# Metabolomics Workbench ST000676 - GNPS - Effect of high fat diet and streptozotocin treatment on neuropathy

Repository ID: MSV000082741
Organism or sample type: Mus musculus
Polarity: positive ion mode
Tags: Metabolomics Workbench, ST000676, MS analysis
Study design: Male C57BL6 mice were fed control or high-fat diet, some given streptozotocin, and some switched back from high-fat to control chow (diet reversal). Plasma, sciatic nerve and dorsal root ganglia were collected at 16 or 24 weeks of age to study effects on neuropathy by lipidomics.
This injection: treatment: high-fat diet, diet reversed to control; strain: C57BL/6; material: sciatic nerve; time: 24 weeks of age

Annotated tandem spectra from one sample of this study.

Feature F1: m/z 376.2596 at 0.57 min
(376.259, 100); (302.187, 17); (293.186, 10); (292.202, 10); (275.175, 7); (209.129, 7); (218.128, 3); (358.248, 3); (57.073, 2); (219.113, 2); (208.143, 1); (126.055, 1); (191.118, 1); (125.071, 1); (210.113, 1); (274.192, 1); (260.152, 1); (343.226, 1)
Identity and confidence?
The ion is C21H34N3O3+. Likely class: Benzene and substituted derivatives.

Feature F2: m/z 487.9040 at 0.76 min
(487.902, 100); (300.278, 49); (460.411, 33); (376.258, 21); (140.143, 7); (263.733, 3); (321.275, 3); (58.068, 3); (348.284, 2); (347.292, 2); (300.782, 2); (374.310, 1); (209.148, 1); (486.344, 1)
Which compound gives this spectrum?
No annotation.

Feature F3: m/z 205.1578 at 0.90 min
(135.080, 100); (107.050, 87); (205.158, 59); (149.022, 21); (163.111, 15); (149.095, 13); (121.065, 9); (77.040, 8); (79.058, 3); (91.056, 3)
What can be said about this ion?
The ion is C14H21O+.

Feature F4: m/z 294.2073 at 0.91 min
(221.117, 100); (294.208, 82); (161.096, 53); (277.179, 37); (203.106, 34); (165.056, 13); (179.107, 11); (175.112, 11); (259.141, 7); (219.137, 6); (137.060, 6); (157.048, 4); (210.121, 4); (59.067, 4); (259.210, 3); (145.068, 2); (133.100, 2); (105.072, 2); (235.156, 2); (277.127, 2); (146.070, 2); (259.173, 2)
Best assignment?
The ion is C17H28NO3+.

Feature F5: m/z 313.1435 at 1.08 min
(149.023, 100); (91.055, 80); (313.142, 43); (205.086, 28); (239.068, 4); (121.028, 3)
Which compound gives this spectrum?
The ion is C19H21O4+. Likely class: Benzene and substituted derivatives.

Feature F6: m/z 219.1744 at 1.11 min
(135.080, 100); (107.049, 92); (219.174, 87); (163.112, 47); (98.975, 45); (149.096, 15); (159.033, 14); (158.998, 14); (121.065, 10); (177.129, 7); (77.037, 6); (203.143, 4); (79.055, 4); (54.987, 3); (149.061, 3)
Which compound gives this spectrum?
The ion is C15H23O+.

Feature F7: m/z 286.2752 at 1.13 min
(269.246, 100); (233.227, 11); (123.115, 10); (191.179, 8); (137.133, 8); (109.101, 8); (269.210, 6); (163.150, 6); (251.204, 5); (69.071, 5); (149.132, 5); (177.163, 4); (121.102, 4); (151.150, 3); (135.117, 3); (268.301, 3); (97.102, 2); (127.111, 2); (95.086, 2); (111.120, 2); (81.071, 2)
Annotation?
The ion is C17H36NO2+.

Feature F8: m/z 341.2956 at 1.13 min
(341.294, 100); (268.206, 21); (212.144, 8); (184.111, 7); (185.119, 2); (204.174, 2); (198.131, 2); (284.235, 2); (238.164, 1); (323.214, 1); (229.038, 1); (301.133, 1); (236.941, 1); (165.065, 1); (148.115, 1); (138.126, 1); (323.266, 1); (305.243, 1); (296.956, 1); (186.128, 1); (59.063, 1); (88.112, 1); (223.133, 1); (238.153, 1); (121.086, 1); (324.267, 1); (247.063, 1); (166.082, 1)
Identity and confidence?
Ion C23H37N2+, likely [M+H]+ of C23H36N2; structure open.
Chance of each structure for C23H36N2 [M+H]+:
CC1(C)CC=C(c2cc(C3CC(C)(C)NC(C)(C)C3)ccc2N)CC1, p=6%
CCCCN=C1C(Nc2c(C(C)C)cccc2C(C)C)=C(C)CC1C, p=4%
none of these, p=90%

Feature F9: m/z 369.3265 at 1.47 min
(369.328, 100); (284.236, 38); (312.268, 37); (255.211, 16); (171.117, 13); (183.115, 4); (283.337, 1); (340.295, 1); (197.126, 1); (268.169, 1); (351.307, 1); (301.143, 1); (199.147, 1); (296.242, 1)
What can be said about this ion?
Ion C25H41N2+, likely [M+H]+ of C25H40N2; structure open.

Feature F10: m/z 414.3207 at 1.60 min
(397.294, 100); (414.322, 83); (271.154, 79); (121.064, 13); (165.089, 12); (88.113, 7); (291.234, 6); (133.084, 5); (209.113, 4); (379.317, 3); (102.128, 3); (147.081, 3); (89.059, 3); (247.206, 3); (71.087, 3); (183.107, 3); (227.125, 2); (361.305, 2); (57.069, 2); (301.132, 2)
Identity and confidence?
Ion C23H44NO5+, likely [M+NH4]+ of C23H40O5; structure open.
Chance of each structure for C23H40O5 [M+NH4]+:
CCCCCCC(C)(C)c1ccc(OCCOCCOCCOCCO)cc1, p=43%
nonoxynol 4, CCCCCCCCCc1ccc(OCCOCCOCCOCCO)cc1, p=14%
CCCCCC(C)(CC)c1ccc(OCCOCCOCCOCCO)cc1, p=3%
none of these, p=40%

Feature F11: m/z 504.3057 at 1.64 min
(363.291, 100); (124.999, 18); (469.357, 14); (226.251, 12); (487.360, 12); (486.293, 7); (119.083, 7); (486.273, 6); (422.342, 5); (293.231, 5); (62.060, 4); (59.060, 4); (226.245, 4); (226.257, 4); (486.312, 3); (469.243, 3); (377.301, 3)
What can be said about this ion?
Lipid: LPE 20:3 (C25H46NO7P, [M+H]+).

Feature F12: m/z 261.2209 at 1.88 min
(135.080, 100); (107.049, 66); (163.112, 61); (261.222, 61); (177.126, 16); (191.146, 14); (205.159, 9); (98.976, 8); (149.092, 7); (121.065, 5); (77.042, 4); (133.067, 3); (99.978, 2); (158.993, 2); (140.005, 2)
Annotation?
The ion is C18H29O+.

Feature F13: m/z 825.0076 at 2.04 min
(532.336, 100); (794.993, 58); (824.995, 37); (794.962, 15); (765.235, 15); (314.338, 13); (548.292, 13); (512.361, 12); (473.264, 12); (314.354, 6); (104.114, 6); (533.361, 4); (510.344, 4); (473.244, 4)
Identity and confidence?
No annotation.

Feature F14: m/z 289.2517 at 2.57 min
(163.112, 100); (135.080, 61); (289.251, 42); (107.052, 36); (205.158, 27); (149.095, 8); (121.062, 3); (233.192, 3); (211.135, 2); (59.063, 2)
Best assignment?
The ion is C20H33O+.

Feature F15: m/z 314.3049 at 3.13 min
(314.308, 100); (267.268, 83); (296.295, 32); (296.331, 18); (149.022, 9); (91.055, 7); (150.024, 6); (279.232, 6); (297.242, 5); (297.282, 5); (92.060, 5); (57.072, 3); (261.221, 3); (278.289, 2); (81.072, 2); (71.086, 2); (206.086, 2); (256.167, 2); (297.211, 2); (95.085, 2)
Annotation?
Ion C19H40NO2+, likely [M+H]+ of C19H39NO2; structure open.

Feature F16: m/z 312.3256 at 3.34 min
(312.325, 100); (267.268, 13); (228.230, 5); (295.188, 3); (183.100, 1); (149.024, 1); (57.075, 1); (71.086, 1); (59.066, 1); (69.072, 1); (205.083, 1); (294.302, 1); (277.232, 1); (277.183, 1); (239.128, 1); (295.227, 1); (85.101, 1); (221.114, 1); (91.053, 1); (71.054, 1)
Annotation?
Ion C20H42NO+, likely [M+H]+ of C20H41NO; structure open.

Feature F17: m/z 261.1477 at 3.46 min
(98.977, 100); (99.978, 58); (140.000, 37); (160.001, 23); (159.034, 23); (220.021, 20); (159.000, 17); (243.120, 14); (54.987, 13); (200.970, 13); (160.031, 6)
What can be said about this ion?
No confident match or formula.

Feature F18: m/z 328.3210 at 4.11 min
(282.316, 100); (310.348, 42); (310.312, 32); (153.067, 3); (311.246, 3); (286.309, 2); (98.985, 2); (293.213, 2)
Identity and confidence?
The ion is C20H42NO2+.
